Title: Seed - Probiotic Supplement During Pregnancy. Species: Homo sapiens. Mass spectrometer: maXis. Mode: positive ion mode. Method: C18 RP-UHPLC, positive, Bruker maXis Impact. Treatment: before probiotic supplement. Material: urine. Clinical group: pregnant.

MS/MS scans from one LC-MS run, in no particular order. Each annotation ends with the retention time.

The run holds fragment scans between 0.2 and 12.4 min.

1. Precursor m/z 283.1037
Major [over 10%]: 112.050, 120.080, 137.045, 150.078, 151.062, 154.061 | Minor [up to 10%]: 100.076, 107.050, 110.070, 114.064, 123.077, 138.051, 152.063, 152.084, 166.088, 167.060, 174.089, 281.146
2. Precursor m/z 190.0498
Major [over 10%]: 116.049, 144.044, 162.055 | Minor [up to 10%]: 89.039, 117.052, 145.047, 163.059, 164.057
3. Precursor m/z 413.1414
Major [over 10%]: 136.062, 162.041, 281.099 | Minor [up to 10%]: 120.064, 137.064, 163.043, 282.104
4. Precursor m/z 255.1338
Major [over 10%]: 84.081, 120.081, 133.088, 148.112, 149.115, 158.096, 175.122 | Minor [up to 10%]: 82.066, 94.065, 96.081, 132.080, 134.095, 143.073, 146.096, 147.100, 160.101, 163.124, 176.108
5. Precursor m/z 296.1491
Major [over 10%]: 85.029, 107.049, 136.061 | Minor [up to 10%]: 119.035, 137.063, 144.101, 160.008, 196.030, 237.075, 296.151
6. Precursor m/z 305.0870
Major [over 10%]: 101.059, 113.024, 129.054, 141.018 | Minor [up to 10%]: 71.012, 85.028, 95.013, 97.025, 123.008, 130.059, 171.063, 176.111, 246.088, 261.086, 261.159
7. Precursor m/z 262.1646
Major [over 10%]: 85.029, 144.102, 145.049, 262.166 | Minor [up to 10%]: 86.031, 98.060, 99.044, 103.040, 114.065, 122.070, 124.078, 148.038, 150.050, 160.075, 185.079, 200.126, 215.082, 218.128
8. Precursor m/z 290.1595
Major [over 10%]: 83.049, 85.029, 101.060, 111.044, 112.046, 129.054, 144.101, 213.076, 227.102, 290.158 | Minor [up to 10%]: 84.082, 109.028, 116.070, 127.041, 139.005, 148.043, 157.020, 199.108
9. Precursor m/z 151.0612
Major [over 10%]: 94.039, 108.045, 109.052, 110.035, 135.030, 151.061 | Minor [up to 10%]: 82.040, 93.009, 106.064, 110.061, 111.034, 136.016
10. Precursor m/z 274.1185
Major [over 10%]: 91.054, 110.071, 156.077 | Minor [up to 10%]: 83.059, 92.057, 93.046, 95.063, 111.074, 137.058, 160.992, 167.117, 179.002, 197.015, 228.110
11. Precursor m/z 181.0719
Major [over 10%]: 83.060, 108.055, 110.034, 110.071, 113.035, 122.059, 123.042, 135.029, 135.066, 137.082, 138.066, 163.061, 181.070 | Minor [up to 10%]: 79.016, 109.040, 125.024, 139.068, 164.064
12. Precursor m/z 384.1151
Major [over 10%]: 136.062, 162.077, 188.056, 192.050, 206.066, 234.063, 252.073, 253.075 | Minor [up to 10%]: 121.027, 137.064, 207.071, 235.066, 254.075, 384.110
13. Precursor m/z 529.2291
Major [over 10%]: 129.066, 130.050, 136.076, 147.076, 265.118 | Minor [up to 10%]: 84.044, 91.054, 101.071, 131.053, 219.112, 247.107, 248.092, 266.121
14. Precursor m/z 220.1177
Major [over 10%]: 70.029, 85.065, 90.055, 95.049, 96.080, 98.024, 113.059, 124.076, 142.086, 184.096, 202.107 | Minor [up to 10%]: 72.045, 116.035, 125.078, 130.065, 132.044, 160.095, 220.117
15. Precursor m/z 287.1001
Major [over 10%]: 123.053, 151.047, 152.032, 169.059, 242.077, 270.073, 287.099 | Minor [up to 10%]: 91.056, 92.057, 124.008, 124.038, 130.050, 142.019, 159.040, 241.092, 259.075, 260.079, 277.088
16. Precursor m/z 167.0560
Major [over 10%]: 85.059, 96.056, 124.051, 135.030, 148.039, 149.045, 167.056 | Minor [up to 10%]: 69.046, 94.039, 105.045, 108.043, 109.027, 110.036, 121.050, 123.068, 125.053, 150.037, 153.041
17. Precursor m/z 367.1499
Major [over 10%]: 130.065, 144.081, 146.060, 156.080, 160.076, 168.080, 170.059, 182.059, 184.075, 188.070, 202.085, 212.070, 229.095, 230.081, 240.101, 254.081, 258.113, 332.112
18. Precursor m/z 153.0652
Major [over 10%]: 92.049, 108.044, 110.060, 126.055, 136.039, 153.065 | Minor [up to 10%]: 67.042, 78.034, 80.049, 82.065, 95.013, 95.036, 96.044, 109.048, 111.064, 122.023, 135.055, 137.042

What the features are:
1 (283.1037): Likely formula C11H14N4O5 ([M+H]+, ion C11H15N4O5+). Retention 31 s.
Peaks: m/z 100.076 C5H10NO+ | m/z 112.050 C4H6N3O+ | m/z 120.080 C8H10N+ | m/z 123.077 C3H11N2O3+ | m/z 150.078 C8H10N2O+• | m/z 151.062 C6H7N4O+ | m/z 154.061 C6H8N3O2+
Candidates for C11H14N4O5 [M+H]+, with the chance of each: 0.10 6-O-methylinosine, COc1ncnc2c1ncn2C1OC(CO)C(O)C1O | 0.09 1-Methylinosine, Cn1cnc2c(ncn2C2OC(CO)C(O)C2O)c1=O | 0.81 something else
2 (190.0498): C10H7NO3, seen as [M+H]+. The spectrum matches Kynurenic acid, O=C(O)c1cc(O)c2ccccc2n1 (MSI level 2). Retention 80 s.
Peaks: m/z 89.039 C7H5+ | m/z 116.049 C8H6N+ loss of C2H2O3 | m/z 144.044 C9H6NO+ loss of CH2O2 | m/z 162.055 C9H8NO2+ loss of CO
3 (413.1414): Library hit: N6-Threonylcarbamoyladenosine; C15H20N6O8; [M+H]+; CC(O)C(NC(=O)Nc1ncnc2c1ncn2C1OC(CO)C(O)C1O)C(=O)O. Retention 139 s.
Peaks: m/z 136.062 C5H6N5+ protonated adenine | m/z 162.041 C6H4N5O+ | m/z 281.099 C10H13N6O4+ (*n1cnc2c(NC(=O)NC(C(=O)O)C(C)O)ncnc21)
4 (255.1338): Likely formula C12H18N2O4 ([M+H]+, ion C12H19N2O4+). Retention 48 s.
Peaks: m/z 84.081 C5H10N+ | m/z 94.065 C6H8N+ | m/z 96.081 C6H10N+ | m/z 120.081 C8H10N+ | m/z 132.080 C9H10N+ | m/z 133.088 C9H11N+• | m/z 134.095 C9H12N+ | m/z 146.096 C10H12N+ | m/z 148.112 C10H14N+ | m/z 158.096 C11H12N+ loss of CH7NO4 | m/z 163.124 C10H15N2+ loss of C2H4O4 | m/z 175.122 C11H15N2+ loss of CH4O4
Candidates for C12H18N2O4 [M+H]+, with the chance of each: 0.30 pyrraline, NC(CCCCn1c(C=O)ccc1CO)C(=O)O | 0.70 something else
5 (296.1491): The ion is C15H22NO5+. This ion alone may not settle the call. Retention 71 s.
Peaks: m/z 85.029 C4H5O2+ | m/z 107.049 C7H7O+ | m/z 136.061 C4H10NO4+ | m/z 144.101 C7H14NO2+ | m/z 237.075 C12H13O5+ loss of C3H9N | m/z 296.151 C15H22NO5+ (precursor)
6 (305.0870): Likely formula C12H16O9 ([M+H]+, ion C12H17O9+). Likely class: Organooxygen compounds. Retention 45 s.
Peaks: m/z 85.028 C4H5O2+ | m/z 95.013 C5H3O2+ | m/z 101.059 C5H9O2+ | m/z 113.024 C5H5O3+ | m/z 129.054 C6H9O3+ | m/z 141.018 C6H5O4+
Candidates for C12H16O9 [M+H]+, with the chance of each: 0.16 CC1=C(OC2OC(C(=O)O)C(O)C(O)C2O)C(=O)C(C)O1 (in silico) | 0.84 something else
7 (262.1646): Lipid: CAR 5:0;O (C12H23NO5, [M+H]+). Retention 26 s.
Peaks: m/z 85.029 C4H5O2+ | m/z 98.060 C5H8NO+ | m/z 99.044 C5H7O2+ | m/z 144.102 C7H14NO2+ | m/z 145.049 C6H9O4+ | m/z 262.166 C12H24NO5+ (precursor)
8 (290.1595): acylcarnitine; CAR 6:1;O2; C13H23NO6; [M+H]+. Only the carbons, unsaturation and extra oxygens of the chain are known. Retention 33 s.
Peaks: m/z 83.049 C5H7O+ | m/z 85.029 C4H5O2+ | m/z 101.060 C5H9O2+ | m/z 109.028 C6H5O2+ | m/z 111.044 C6H7O2+ | m/z 116.070 C5H10NO2+ | m/z 129.054 C6H9O3+ | m/z 213.076 C10H13O5+ loss of C3H11NO | m/z 290.158 C13H24NO6+ (precursor)
9 (151.0612): The ion is C6H7N4O+. Likely class: Imidazopyrimidines. Retention 28 s.
Peaks: m/z 82.040 C3H4N3+ loss of C3H3NO | m/z 93.009 C4HN2O+ loss of C2H6N2 | m/z 94.039 C4H4N3+ loss of C2H3NO | m/z 110.035 C4H4N3O+ loss of C2H3N | m/z 135.030 C5H3N4O+ loss of CH4 | m/z 151.061 C6H7N4O+ (precursor)
10 (274.1185): [M+H]+ of C14H15N3O3; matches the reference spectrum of O=C(Cc1ccccc1)NC(Cc1cnc[nH]1)C(=O)O. Retention 51 s.
Peaks: m/z 83.059 C4H7N2+ (*Cc1cnc[nH]1) | m/z 91.054 C7H7+ benzyl/tropylium | m/z 110.071 C5H8N3+ histidine immonium | m/z 156.077 C6H10N3O2+ (*NC(Cc1cnc[nH]1)C(=O)O)
11 (181.0719): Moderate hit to Theobromine, [nH]1c(=O)c2c(ncn2C)n(C)c1=O; C7H8N4O2 as [M+H]+. The formula is firmer than the structure. Retention 41 s.
Peaks: m/z 83.060 C4H7N2+ loss of C3H2N2O2 | m/z 108.055 C5H6N3+ loss of C2H3NO2 | m/z 110.071 C5H8N3+ loss of C2HNO2 | m/z 113.035 C4H5N2O2+ loss of C3H4N2 | m/z 135.066 C6H7N4+ loss of CH2O2 | m/z 137.082 C6H9N4+ loss of CO2 | m/z 138.066 C6H8N3O+ loss of HNCO | m/z 163.061 C7H7N4O+ loss of H2O | m/z 181.070 C7H9N4O2+ (precursor)
12 (384.1151): S-N6-succinyladenosine, C14H17N5O8, [M+H]+, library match (level 2). SMILES O=C(O)CC(Nc1ncnc2c1ncn2C1OC(CO)C(O)C1O)C(=O)O. Retention 45 s.
Peaks: m/z 136.062 C5H6N5+ protonated adenine | m/z 162.077 C7H8N5+ | m/z 192.050 C6H10NO6+ | m/z 234.063 C11H10N2O4+• | m/z 252.073 C9H10N5O4+ (*n1cnc2c(NC(CC(=O)O)C(=O)O)ncnc21)
13 (529.2291): The ion is C26H33N4O8+. Retention 121 s.
Peaks: m/z 129.066 C5H9N2O2+ | m/z 130.050 C5H8NO3+ | m/z 136.076 C8H10NO+ | m/z 147.076 C5H11N2O3+ | m/z 247.107 C13H15N2O3+ | m/z 248.092 C13H14NO4+ | m/z 265.118 C13H17N2O4+
Candidates for C13H16N2O4 [2M+H]+, with the chance of each: 0.30 Phenylacetylglutamine, NC(=O)CCC(NC(=O)Cc1ccccc1)C(=O)O | 0.70 something else
14 (220.1177): C9H17NO5, [M+H]+: pantothenic acid or an isomer (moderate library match). CC(C)(CO)C(O)C(=O)NCCC(=O)O. Retention 38 s.
Peaks: m/z 70.029 C3H4NO+ | m/z 72.045 C3H6NO+ | m/z 85.065 C5H9O+ | m/z 90.055 C3H8NO2+ | m/z 95.049 C6H7O+ | m/z 96.080 C6H10N+ | m/z 98.024 C4H4NO2+ | m/z 113.059 C6H9O2+ | m/z 116.035 C4H6NO3+ | m/z 124.076 C7H10NO+ loss of C2H8O4 | m/z 142.086 C7H12NO2+ loss of C2H6O3 | m/z 184.096 C9H14NO3+ loss of 2 H2O | m/z 202.107 C9H16NO4+ loss of H2O | m/z 220.117 C9H18NO5+ (precursor)
15 (287.1001): C13H16N2O4, seen as [M+Na]+; assigned to Phenylacetylglutamine, NC(=O)CCC(NC(=O)Cc1ccccc1)C(=O)O. Likely class: Carboxylic acids and derivatives. Retention 120 s.
Peaks: m/z 123.053 C4H8N2NaO+ | m/z 130.050 C5H8NO3+ (*C(CCC(N)=O)C(=O)O) | m/z 151.047 C5H8N2NaO2+ | m/z 152.032 C5H7NNaO3+ | m/z 159.040 C5H7N2O4+ | m/z 169.059 C5H10N2NaO3+ | m/z 270.073 C13H13NNaO4+ loss of NH3
Candidates for C13H16N2O4 [M+Na]+, with the chance of each: 0.91 Phenylacetylglutamine, NC(=O)CCC(NC(=O)Cc1ccccc1)C(=O)O | 0.09 something else
16 (167.0560): Likely formula C6H6N4O2 ([M+H]+, ion C6H7N4O2+). Likely class: Imidazopyrimidines. Retention 27 s.
Peaks: m/z 94.039 C4H4N3+ loss of C2H3NO2 | m/z 96.056 C4H6N3+ loss of C2HNO2 | m/z 124.051 C5H6N3O+ loss of HNCO | m/z 135.030 C5H3N4O+ loss of CH4O | m/z 149.045 C6H5N4O+ loss of H2O | m/z 167.056 C6H7N4O2+ (precursor)
Candidates for C6H6N4O2 [M+H]+, with the chance of each: 0.28 3-Methylxanthine, Cn1c(=O)[nH]c(=O)c2[nH]cnc21 | 0.05 2-methoxy-1,7-dihydropurin-6-one, COc1nc2nc[nH]c2c(=O)[nH]1 | 0.03 1-Methylxanthine, Cn1c(=O)[nH]c2nc[nH]c2c1=O | 0.64 something else
17 (367.1499): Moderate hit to 1-beta-D-Glucopyranosyl-L-tryptophan, NC(Cc1cn(C2OC(CO)C(O)C(O)C2O)c2ccccc12)C(=O)O; C17H22N2O7 as [M+H]+. The formula is firmer than the structure. Retention 27 s.
Peaks: m/z 130.065 C9H8N+ | m/z 144.081 C10H10N+ | m/z 146.060 C9H8NO+ | m/z 156.080 C11H10N+ | m/z 160.076 C10H10NO+ | m/z 168.080 C12H10N+ | m/z 170.059 C11H8NO+ | m/z 182.059 C12H8NO+ | m/z 184.075 C12H10NO+ | m/z 188.070 C11H10NO2+ | m/z 202.085 C12H12NO2+ | m/z 229.095 C10H15NO5+• | m/z 230.081 C13H12NO3+ | m/z 240.101 C15H14NO2+ | m/z 258.113 C15H16NO3+ | m/z 332.112 C17H18NO6+ loss of H2O + NH3
18 (153.0652): C7H8N2O2, seen as [M+H]+; assigned to N1-Methyl-2-pyridone-5-carboxamide, Cn1cc(C(N)=O)ccc1=O. Retention 22 s.
Peaks: m/z 78.034 C5H4N+ loss of C2H5NO2 | m/z 80.049 C5H6N+ loss of C2H3NO2 | m/z 82.065 C5H8N+ loss of C2HNO2 | m/z 92.049 C6H6N+ loss of CH3NO2 | m/z 95.013 C5H3O2+ loss of C2H6N2 | m/z 96.044 C5H6NO+ loss of C2H3NO | m/z 108.044 C6H6NO+ loss of CH3NO | m/z 110.060 C6H8NO+ loss of HNCO | m/z 122.023 C6H4NO2+ loss of CH5N | m/z 126.055 C6H8NO2+ loss of HCN | m/z 135.055 C7H7N2O+ loss of H2O | m/z 136.039 C7H6NO2+ loss of NH3
Candidates for C7H8N2O2 [M+H]+, with the chance of each: 0.97 N1-Methyl-2-pyridone-5-carboxamide, Cn1cc(C(N)=O)ccc1=O | 0.03 something else
